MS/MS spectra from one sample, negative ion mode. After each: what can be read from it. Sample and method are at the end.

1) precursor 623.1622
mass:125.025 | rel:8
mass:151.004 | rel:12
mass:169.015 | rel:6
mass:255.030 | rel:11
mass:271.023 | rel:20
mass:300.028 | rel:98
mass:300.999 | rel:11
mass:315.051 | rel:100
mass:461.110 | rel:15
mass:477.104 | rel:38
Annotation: Likely formula C28H32O16 ([M-H]-, ion C28H31O16-). (p = 0.95). Collision energy 27.5.
Peaks: 125.025 = C6H5O3- | 169.015 = C7H5O5- | 300.028 = C15H8O7-• | 315.051 = C16H11O7- | 461.110 = C22H21O11- | 477.104 = C22H21O12-

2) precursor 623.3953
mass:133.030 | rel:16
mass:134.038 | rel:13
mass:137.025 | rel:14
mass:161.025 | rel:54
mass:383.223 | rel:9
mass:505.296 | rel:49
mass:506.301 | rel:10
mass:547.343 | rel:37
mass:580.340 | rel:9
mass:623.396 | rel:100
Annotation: Likely formula C38H56O7 ([M-H]-, ion C38H55O7-). (p = 0.99). Collision energy 27.5.
Peaks: 133.030 = C8H5O2- | 134.038 = C8H6O2-• | 137.025 = C7H5O3- | 161.025 = C9H5O3- | 383.223 = C24H31O4- | 505.296 = C32H41O5- | 547.343 = C35H47O5- (loss of C3H8O2) | 580.340 = C35H48O7-• | 623.396 = precursor

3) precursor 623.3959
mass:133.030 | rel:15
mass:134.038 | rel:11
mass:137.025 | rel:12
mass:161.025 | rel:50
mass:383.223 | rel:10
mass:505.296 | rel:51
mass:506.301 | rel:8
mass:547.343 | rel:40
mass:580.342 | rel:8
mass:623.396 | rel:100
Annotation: Likely formula C38H56O7 ([M-H]-, ion C38H55O7-). (p = 0.99). Collision energy 27.5.
Peaks: 133.030 = C8H5O2- | 134.038 = C8H6O2-• | 137.025 = C7H5O3- | 161.025 = C9H5O3- | 383.223 = C24H31O4- | 505.296 = C32H41O5- | 547.343 = C35H47O5- (loss of C3H8O2) | 580.342 = C35H48O7-• | 623.396 = precursor

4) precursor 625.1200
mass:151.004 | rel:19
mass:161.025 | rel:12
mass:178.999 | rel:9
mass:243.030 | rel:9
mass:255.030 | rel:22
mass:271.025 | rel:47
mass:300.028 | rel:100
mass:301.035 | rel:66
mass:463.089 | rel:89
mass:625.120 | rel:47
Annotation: 3-O-beta-(6''-trans-caffeoyl)-galactopyranosyl quercetin, O=C(C=Cc1ccc(O)c(O)c1)OCC1OC(Oc2c(-c3ccc(O)c(O)c3)oc3cc(O)cc(O)c3c2=O)C(O)C(O)C1O or a close isomer (C30H26O15, [M-H]-). (p = 0.92). Collision energy 27.5.
Ranked candidates for C30H26O15 [M-H]-: 3-O-beta-(6''-trans-caffeoyl)-galactopyranosyl quercetin, O=C(C=Cc1ccc(O)c(O)c1)OCC1OC(Oc2c(-c3ccc(O)c(O)c3)oc3cc(O)cc(O)c3c2=O)C(O)C(O)C1O, p=17% | O=C(C=Cc1ccc(O)c(O)c1)OC1C(Oc2c(-c3ccc(O)c(O)c3)oc3cc(O)cc(O)c3c2=O)OC(CO)C(O)C1O, p=14% | something else, p=69%
Peaks: 161.025 = C9H5O3- | 243.030 = C13H7O5- | 300.028 = C15H8O7-• | 301.035 = C15H9O7- | 463.089 = C21H19O12- | 625.120 = precursor

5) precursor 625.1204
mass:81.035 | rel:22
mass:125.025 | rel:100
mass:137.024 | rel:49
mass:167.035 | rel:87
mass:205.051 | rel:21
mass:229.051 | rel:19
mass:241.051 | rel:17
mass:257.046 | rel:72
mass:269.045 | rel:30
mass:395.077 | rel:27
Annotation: Likely formula C30H26O15 ([M-H]-, ion C30H25O15-). (p = 0.99). Collision energy 27.5.
Peaks: 81.035 = C5H5O- | 125.025 = C6H5O3- | 137.024 = C7H5O3- | 167.035 = C8H7O4- | 205.051 = C11H9O4- | 229.051 = C13H9O4- | 241.051 = C14H9O4- | 257.046 = C14H9O5- | 269.045 = C15H9O5- | 395.077 = C21H15O8-

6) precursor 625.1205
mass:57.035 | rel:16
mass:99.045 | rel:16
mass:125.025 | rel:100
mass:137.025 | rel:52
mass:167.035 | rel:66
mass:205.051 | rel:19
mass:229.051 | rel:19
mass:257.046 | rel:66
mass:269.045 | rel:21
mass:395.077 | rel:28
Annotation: Likely formula C30H26O15 ([M-H]-, ion C30H25O15-). (p = 0.99). Collision energy 27.5.
Peaks: 57.035 = C3H5O- | 99.045 = C5H7O2- | 125.025 = C6H5O3- | 137.025 = C7H5O3- | 167.035 = C8H7O4- | 205.051 = C11H9O4- | 229.051 = C13H9O4- | 257.046 = C14H9O5- | 269.045 = C15H9O5- | 395.077 = C21H15O8-

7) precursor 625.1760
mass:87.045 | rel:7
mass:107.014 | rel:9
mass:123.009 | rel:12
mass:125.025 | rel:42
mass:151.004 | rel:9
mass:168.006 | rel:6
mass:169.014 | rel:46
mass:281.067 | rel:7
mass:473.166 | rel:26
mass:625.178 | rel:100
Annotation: Ion formula probably C28H33O16-. (p = 0.59). Collision energy 27.5.
Peaks: 87.045 = C4H7O2- | 125.025 = C6H5O3- | 168.006 = C7H4O5-• | 169.014 = C7H5O5- | 281.067 = C13H13O7- | 473.166 = C21H29O12- | 625.178 = precursor

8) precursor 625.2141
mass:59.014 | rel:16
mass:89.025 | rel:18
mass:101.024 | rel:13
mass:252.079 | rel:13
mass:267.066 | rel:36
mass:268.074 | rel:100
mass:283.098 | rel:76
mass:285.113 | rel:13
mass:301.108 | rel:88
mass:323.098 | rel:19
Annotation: Likely formula C29H38O15 ([M-H]-, ion C29H37O15-). (p = 0.98). Collision energy 27.5.
Peaks: 59.014 = C2H3O2- | 89.025 = C3H5O3- | 101.024 = C4H5O3- | 252.079 = C16H12O3-• | 267.066 = C16H11O4- | 268.074 = C16H12O4-• | 283.098 = C17H15O4- | 285.113 = C17H17O4- | 301.108 = C17H17O5- | 323.098 = C12H19O10-

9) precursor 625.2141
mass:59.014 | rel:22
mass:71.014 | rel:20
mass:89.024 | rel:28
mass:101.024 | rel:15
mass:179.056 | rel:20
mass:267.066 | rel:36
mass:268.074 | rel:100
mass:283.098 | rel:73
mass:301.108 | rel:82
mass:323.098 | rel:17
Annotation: Likely formula C29H38O15 ([M-H]-, ion C29H37O15-). (p = 0.98). Collision energy 27.5.
Peaks: 59.014 = C2H3O2- | 71.014 = C3H3O2- | 89.024 = C3H5O3- | 101.024 = C4H5O3- | 179.056 = C6H11O6- | 267.066 = C16H11O4- | 268.074 = C16H12O4-• | 283.098 = C17H15O4- | 301.108 = C17H17O5- | 323.098 = C12H19O10-

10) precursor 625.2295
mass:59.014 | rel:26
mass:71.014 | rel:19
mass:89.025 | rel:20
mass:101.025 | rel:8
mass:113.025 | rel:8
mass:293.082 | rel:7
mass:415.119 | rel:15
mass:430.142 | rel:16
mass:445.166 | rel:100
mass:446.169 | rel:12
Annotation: Likely formula C33H38O12 ([M-H]-, ion C33H37O12-). (p = 0.98). Collision energy 27.5.
Peaks: 59.014 = C2H3O2- | 71.014 = C3H3O2- | 89.025 = C3H5O3- | 101.025 = C4H5O3- | 113.025 = C5H5O3- | 293.082 = C18H13O4- | 415.119 = C25H19O6- | 430.142 = C26H22O6-• | 445.166 = C27H25O6-

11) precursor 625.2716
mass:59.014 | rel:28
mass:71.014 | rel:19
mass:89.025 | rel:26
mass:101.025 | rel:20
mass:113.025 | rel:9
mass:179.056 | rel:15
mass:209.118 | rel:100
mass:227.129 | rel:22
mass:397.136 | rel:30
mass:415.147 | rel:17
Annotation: Composition C27H45O16-; not identified further. (p = 0.98). Collision energy 27.5.
Peaks: 59.014 = C2H3O2- | 71.014 = C3H3O2- | 89.025 = C3H5O3- | 101.025 = C4H5O3- | 113.025 = C5H5O3- | 179.056 = C6H11O6- | 209.118 = C12H17O3- | 227.129 = C12H19O4- | 397.136 = C15H25O12- | 415.147 = C15H27O13-

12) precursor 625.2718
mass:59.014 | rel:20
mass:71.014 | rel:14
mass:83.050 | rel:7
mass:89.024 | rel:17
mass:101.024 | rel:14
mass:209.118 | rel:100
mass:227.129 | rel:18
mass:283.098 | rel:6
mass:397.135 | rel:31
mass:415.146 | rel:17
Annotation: Composition C27H45O16-; not identified further. (p = 0.98). Collision energy 27.5.
Peaks: 59.014 = C2H3O2- | 71.014 = C3H3O2- | 83.050 = C5H7O- | 89.024 = C3H5O3- | 101.024 = C4H5O3- | 209.118 = C12H17O3- | 227.129 = C12H19O4- | 283.098 = C17H15O4- | 397.135 = C15H25O12- | 415.146 = C15H27O13-

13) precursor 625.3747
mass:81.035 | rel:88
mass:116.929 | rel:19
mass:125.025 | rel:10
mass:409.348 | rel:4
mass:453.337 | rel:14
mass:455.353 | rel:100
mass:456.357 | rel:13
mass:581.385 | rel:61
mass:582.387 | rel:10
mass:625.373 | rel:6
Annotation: Likely formula C37H54O8 ([M-H]-, ion C37H53O8-). (p = 0.93). Collision energy 27.5.
Peaks: 81.035 = C5H5O- | 125.025 = C6H5O3- | 409.348 = C29H45O- | 453.337 = C30H45O3- | 455.353 = C30H47O3- | 581.385 = C36H53O6- (loss of CO2) | 625.373 = precursor

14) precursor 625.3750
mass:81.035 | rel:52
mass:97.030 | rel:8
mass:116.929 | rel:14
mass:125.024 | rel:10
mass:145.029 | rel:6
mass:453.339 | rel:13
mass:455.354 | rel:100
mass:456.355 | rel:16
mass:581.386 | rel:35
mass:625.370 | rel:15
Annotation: Likely formula C37H54O8 ([M-H]-, ion C37H53O8-). (p = 0.93). Collision energy 27.5.
Peaks: 81.035 = C5H5O- | 97.030 = C5H5O2- | 125.024 = C6H5O3- | 145.029 = C9H5O2- | 453.339 = C30H45O3- | 455.354 = C30H47O3- | 581.386 = C36H53O6- (loss of CO2) | 625.370 = precursor

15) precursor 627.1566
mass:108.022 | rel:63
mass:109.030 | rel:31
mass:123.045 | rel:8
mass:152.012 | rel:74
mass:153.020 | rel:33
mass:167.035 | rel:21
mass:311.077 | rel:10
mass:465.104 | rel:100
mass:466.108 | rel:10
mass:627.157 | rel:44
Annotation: Likely formula C27H32O17 ([M-H]-, ion C27H31O17-). (p = 1.00). Collision energy 27.5.
Peaks: 108.022 = C6H4O2-• | 109.030 = C6H5O2- | 123.045 = C7H7O2- | 152.012 = C7H4O4-• | 153.020 = C7H5O4- | 167.035 = C8H7O4- | 311.077 = C14H15O8- | 465.104 = C21H21O12- | 627.157 = precursor

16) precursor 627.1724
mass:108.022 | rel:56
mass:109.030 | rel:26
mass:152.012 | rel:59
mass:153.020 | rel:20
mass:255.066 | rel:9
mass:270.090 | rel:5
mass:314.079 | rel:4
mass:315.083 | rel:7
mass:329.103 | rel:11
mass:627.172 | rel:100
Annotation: Likely formula C31H32O14 ([M-H]-, ion C31H31O14-). (p = 0.80). Collision energy 27.5.
Peaks: 108.022 = C6H4O2-• | 109.030 = C6H5O2- | 152.012 = C7H4O4-• | 153.020 = C7H5O4- | 255.066 = C15H11O4- | 329.103 = C18H17O6- | 627.172 = precursor

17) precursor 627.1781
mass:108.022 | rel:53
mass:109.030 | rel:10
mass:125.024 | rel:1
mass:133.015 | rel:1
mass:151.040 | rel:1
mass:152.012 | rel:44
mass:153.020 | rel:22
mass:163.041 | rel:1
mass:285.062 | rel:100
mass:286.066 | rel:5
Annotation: Precursor ion composition C24H35O19-; no structure assigned. Collision energy 27.5.
Peaks: 108.022 = C6H4O2-• | 109.030 = C6H5O2- | 152.012 = C7H4O4-• | 153.020 = C7H5O4- | 285.062 = C12H13O8-

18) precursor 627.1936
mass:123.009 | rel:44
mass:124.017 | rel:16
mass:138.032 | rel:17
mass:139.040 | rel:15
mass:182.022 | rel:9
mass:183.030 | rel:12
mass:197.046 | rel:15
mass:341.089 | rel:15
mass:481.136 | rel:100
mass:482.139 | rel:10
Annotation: Likely formula C28H36O16 ([M-H]-, ion C28H35O16-). (p = 0.99). Collision energy 27.5.
Ranked candidates for C28H36O16 [M-H]-: COc1cc(OC2OC(COC(=O)c3cc(OC)c(OC4OC(C)C(O)C(O)C4O)c(OC)c3)C(O)C(O)C2O)ccc1O, p=26% | COc1cc(OC2OC(COC(=O)c3cc(OC)c(O)c(OC)c3)C(O)C(O)C2O)ccc1OC1OC(C)C(O)C(O)C1O (in silico), p=13% | something else, p=61%
Peaks: 124.017 = C6H4O3-• | 138.032 = C7H6O3-• | 139.040 = C7H7O3- | 183.030 = C8H7O5- | 197.046 = C9H9O5- | 341.089 = C15H17O9- | 481.136 = C22H25O12-

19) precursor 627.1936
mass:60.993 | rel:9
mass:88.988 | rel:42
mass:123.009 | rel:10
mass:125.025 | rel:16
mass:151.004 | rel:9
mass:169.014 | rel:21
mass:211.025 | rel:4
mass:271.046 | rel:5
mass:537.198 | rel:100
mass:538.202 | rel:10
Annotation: Composition C28H35O16-; not identified further. (p = 0.99). Collision energy 27.5.
Peaks: 60.993 = CHO3- | 88.988 = C2HO4- | 125.025 = C6H5O3- | 169.014 = C7H5O5- | 211.025 = C9H7O6- | 271.046 = C11H11O8- | 537.198 = C26H33O12- (loss of C2H2O4)

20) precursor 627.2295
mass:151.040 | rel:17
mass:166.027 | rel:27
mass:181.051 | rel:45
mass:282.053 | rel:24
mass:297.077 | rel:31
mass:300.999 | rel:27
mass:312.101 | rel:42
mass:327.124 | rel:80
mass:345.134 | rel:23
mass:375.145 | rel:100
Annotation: Ion formula probably C29H39O15-. (p = 0.84). Collision energy 27.5.
Peaks: 151.040 = C8H7O3- | 166.027 = C8H6O4-• | 181.051 = C9H9O4- | 282.053 = C16H10O5-• | 297.077 = C17H13O5- | 312.101 = C18H16O5-• | 327.124 = C19H19O5- | 345.134 = C19H21O6- | 375.145 = C20H23O7-

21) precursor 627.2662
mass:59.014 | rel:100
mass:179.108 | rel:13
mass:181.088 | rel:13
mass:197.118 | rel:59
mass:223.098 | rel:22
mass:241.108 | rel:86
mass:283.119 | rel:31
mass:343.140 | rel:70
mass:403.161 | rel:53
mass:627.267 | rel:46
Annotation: Composition C30H43O14-; not identified further. (p = 0.98). Collision energy 27.5.
Peaks: 59.014 = C2H3O2- | 179.108 = C11H15O2- | 181.088 = C10H13O3- | 197.118 = C11H17O3- | 223.098 = C12H15O4- | 241.108 = C12H17O5- | 283.119 = C14H19O6- | 343.140 = C16H23O8- | 403.161 = C18H27O10- | 627.267 = precursor

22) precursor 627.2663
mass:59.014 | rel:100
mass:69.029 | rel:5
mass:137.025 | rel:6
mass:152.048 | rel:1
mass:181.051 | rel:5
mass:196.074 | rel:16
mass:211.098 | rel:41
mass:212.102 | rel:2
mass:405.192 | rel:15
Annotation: Ion formula probably C30H43O14-. (p = 0.54). Collision energy 27.5.
Peaks: 59.014 = C2H3O2- | 137.025 = C7H5O3- | 181.051 = C9H9O4- | 196.074 = C10H12O4-• | 211.098 = C11H15O4- | 405.192 = C22H29O7-

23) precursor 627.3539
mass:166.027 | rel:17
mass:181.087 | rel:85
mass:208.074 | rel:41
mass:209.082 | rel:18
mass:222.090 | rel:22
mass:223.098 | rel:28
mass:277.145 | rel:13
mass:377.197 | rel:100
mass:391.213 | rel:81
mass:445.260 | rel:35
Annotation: Likely formula C36H52O9 ([M-H]-, ion C36H51O9-). (p = 0.98). Collision energy 27.5.
Peaks: 166.027 = C8H6O4-• | 181.087 = C10H13O3- | 208.074 = C11H12O4-• | 209.082 = C11H13O4- | 222.090 = C12H14O4-• | 223.098 = C12H15O4- | 277.145 = C16H21O4- | 377.197 = C21H29O6- | 391.213 = C22H31O6- | 445.260 = C26H37O6-

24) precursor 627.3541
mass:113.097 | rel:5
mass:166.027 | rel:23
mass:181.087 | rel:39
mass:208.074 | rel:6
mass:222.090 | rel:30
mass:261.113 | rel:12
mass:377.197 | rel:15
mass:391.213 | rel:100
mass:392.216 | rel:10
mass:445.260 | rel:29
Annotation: Composition C36H51O9-; not identified further. (p = 0.99). Collision energy 27.5.
Peaks: 113.097 = C7H13O- | 166.027 = C8H6O4-• | 181.087 = C10H13O3- | 222.090 = C12H14O4-• | 261.113 = C15H17O4- | 377.197 = C21H29O6- | 391.213 = C22H31O6- | 445.260 = C26H37O6-

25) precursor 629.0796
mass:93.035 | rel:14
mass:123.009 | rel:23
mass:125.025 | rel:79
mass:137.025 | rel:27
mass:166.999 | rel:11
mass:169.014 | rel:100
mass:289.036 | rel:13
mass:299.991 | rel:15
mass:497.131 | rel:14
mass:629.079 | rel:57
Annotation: Likely formula C28H22O17 ([M-H]-, ion C28H21O17-). (p = 0.97). Collision energy 27.5.
Ranked candidates for C28H22O17 [M-H]-: 3,4,5-tri-O-Galloylshikimic acid, O=C(O)C1=CC(OC(=O)c2cc(O)c(O)c(O)c2)C(OC(=O)c2cc(O)c(O)c(O)c2)C(OC(=O)c2cc(O)c(O)c(O)c2)C1, p=21% | something else, p=79%
Peaks: 93.035 = C6H5O- | 125.025 = C6H5O3- | 137.025 = C7H5O3- | 169.014 = C7H5O5- | 289.036 = C14H9O7- | 629.079 = precursor

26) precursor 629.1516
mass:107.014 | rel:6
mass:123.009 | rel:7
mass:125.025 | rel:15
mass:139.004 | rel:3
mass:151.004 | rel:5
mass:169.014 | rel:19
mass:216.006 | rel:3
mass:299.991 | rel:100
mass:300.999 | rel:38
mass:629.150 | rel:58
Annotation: Likely formula C30H30O15 ([M-H]-, ion C30H29O15-). Likely class: Tannins. (p = 0.97). Collision energy 27.5.
Ranked candidates for C30H30O15 [M-H]-: CC(C)(O)C1CC=C(C(=O)OCC2OC(Oc3cc4c(=O)oc5c(O)c(O)cc6c(=O)oc(c3O)c4c56)C(O)C(O)C2O)CC1 (in silico), p=13% | something else, p=87%
Peaks: 125.025 = C6H5O3- | 169.014 = C7H5O5- | 629.150 = precursor

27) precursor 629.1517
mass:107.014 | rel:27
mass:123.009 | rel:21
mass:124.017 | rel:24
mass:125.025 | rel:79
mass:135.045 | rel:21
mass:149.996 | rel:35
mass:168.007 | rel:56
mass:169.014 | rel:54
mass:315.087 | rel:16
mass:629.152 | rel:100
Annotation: Likely formula C30H30O15 ([M-H]-, ion C30H29O15-). (p = 0.74). Collision energy 27.5.
Ranked candidates for C30H30O15 [M-H]-: 4-(4-Hydroxyphenyl)-2-butanone O-[2,6-digalloylglucoside], CC(=O)CCc1ccc(OC2OC(COC(=O)c3cc(O)c(O)c(O)c3)C(O)C(O)C2OC(=O)c2cc(O)c(O)c(O)c2)cc1, p=8% | CC12OC3OC4(O)C5CC1(OC1OC(COC(=O)c6cc(O)c(O)c(O)c6)C(O)C(O)C1O)C5(COC(=O)c1ccccc1)C342, p=3% | something else, p=89%
Peaks: 124.017 = C6H4O3-• | 125.025 = C6H5O3- | 135.045 = C8H7O2- | 168.007 = C7H4O5-• | 169.014 = C7H5O5- | 315.087 = C17H15O6- | 629.152 = precursor

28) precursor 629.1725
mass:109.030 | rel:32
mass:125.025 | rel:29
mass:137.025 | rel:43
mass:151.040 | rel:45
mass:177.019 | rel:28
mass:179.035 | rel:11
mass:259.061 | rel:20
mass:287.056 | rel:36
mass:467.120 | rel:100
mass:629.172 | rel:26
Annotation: Likely formula C27H34O17 ([M-H]-, ion C27H33O17-). (p = 0.99). Collision energy 27.5.
Peaks: 109.030 = C6H5O2- | 125.025 = C6H5O3- | 137.025 = C7H5O3- | 151.040 = C8H7O3- | 177.019 = C9H5O4- | 179.035 = C9H7O4- | 259.061 = C14H11O5- | 287.056 = C15H11O6- | 467.120 = C21H23O12- | 629.172 = precursor

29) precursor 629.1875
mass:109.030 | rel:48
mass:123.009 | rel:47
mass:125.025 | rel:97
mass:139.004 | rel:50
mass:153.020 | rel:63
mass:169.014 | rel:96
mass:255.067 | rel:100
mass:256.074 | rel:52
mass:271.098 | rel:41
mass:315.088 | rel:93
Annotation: Ion formula probably C31H33O14-. (p = 0.79). Collision energy 27.5.
Peaks: 109.030 = C6H5O2- | 125.025 = C6H5O3- | 153.020 = C7H5O4- | 169.014 = C7H5O5- | 255.067 = C15H11O4- | 256.074 = C15H12O4-• | 271.098 = C16H15O4- | 315.088 = C17H15O6-

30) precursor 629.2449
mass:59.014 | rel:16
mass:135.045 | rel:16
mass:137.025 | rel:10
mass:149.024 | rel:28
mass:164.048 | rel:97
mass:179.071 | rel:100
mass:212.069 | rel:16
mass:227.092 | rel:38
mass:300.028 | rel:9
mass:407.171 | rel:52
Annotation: Likely formula C27H38O13 ([M+CH3COO]-, ion C29H41O15-). Likely class: Lignan glycosides. (p = 0.96). Collision energy 27.5.
Peaks: 59.014 = C2H3O2- | 135.045 = C8H7O2- | 137.025 = C7H5O3- | 149.024 = C8H5O3- | 164.048 = C9H8O3-• | 179.071 = C10H11O3- | 212.069 = C10H12O5-• | 227.092 = C11H15O5- | 407.171 = C21H27O8-

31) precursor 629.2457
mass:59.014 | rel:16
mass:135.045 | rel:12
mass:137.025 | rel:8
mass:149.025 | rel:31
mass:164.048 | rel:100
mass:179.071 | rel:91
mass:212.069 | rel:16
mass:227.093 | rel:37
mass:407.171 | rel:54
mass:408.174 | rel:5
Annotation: Likely formula C27H38O13 ([M+CH3COO]-, ion C29H41O15-). (p = 0.96). Collision energy 27.5.
Peaks: 59.014 = C2H3O2- | 135.045 = C8H7O2- | 137.025 = C7H5O3- | 149.025 = C8H5O3- | 164.048 = C9H8O3-• | 179.071 = C10H11O3- | 212.069 = C10H12O5-• | 227.093 = C11H15O5- | 407.171 = C21H27O8-

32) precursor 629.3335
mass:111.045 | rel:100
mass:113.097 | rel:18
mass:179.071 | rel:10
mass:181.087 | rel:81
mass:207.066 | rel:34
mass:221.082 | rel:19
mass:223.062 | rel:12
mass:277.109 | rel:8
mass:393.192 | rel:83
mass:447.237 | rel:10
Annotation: Likely formula C35H50O10 ([M-H]-, ion C35H49O10-). (p = 0.98). Collision energy 27.5.
Peaks: 111.045 = C6H7O2- | 113.097 = C7H13O- | 179.071 = C10H11O3- | 181.087 = C10H13O3- | 207.066 = C11H11O4- | 221.082 = C12H13O4- | 223.062 = C11H11O5- | 277.109 = C15H17O5- | 393.192 = C21H29O7-

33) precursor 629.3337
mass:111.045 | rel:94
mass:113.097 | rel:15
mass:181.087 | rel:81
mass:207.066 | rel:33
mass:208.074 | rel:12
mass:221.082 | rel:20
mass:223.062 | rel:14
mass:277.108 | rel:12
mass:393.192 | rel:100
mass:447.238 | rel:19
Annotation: Likely formula C35H50O10 ([M-H]-, ion C35H49O10-). (p = 0.98). Collision energy 27.5.
Peaks: 111.045 = C6H7O2- | 113.097 = C7H13O- | 181.087 = C10H13O3- | 207.066 = C11H11O4- | 208.074 = C11H12O4-• | 221.082 = C12H13O4- | 223.062 = C11H11O5- | 277.108 = C15H17O5- | 393.192 = C21H29O7- | 447.238 = C25H35O7-

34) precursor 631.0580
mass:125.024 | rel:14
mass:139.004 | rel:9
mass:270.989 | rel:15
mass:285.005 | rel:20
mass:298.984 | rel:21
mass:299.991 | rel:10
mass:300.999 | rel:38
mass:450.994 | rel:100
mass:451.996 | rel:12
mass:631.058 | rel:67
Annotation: Likely formula C27H20O18 ([M-H]-, ion C27H19O18-). (p = 0.98). Collision energy 27.5.
Peaks: 125.024 = C6H5O3- | 631.058 = precursor

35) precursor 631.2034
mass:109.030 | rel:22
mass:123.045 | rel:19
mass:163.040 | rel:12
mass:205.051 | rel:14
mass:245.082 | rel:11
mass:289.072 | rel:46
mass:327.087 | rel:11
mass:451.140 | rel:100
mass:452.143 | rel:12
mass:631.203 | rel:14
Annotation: Likely formula C31H36O14 ([M-H]-, ion C31H35O14-). (p = 0.99). Collision energy 27.5.
Peaks: 109.030 = C6H5O2- | 123.045 = C7H7O2- | 163.040 = C9H7O3- | 205.051 = C11H9O4- | 245.082 = C14H13O4- | 289.072 = C15H13O6- | 327.087 = C18H15O6- | 451.140 = C25H23O8- | 631.203 = precursor

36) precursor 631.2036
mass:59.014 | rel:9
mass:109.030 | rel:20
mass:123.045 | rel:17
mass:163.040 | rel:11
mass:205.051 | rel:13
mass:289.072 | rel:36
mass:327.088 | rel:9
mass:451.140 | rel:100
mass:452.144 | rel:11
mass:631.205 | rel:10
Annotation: Likely formula C31H36O14 ([M-H]-, ion C31H35O14-). (p = 0.99). Collision energy 27.5.
Peaks: 59.014 = C2H3O2- | 109.030 = C6H5O2- | 123.045 = C7H7O2- | 163.040 = C9H7O3- | 205.051 = C11H9O4- | 289.072 = C15H13O6- | 327.088 = C18H15O6- | 451.140 = C25H23O8- | 631.205 = precursor

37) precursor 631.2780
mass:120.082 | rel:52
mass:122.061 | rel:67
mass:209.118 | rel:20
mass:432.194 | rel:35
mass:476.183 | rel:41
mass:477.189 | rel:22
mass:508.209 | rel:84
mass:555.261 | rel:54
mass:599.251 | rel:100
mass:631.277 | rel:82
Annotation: Composition C34H39N4O8-; not identified further. (p = 0.95). Collision energy 27.5.
Peaks: 120.082 = C8H10N- | 122.061 = C7H8NO- | 209.118 = C12H17O3- | 432.194 = C25H26N3O4- | 476.183 = C26H26N3O6- | 508.209 = C27H30N3O7- | 555.261 = C32H35N4O5- (loss of C2H4O3) | 599.251 = C33H35N4O7- (loss of CH4O) | 631.277 = precursor

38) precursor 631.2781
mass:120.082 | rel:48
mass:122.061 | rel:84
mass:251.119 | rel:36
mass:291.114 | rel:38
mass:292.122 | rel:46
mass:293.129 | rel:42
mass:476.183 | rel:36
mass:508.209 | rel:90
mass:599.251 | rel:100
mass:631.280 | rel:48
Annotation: Likely formula C34H40N4O8 ([M-H]-, ion C34H39N4O8-). (p = 0.95). Collision energy 27.5.
Ranked candidates for C34H40N4O8 [M-H]-: C=CC1=C(C)C(Cc2[nH]c(C3c4[nH]c(CC5NC(=O)C(C)=C5CCO)c(C)c4C(=O)C3C(=O)OC)c(CCC(=O)O)c2C)NC1=O, p=8% | C=CC1=C(C)C(C(O)c2[nH]c(C3c4[nH]c(CC5NC(=O)C(C)=C5CC)c(C)c4C(=O)C3C(=O)OC)c(CCC(=O)O)c2C)NC1=O (in silico), p=3% | something else, p=89%
Peaks: 120.082 = C8H10N- | 122.061 = C7H8NO- | 251.119 = C16H15N2O- | 291.114 = C18H15N2O2- | 292.122 = C18H16N2O2-• | 293.129 = C18H17N2O2- | 476.183 = C26H26N3O6- | 508.209 = C27H30N3O7- | 599.251 = C33H35N4O7- (loss of CH4O) | 631.280 = precursor

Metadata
Species named by the depositors: Callistemon rigidus
Instrument: Q Exactive
Project: Reference metabolome of Callistemon rigidus, several tissues, redundant spectra removed
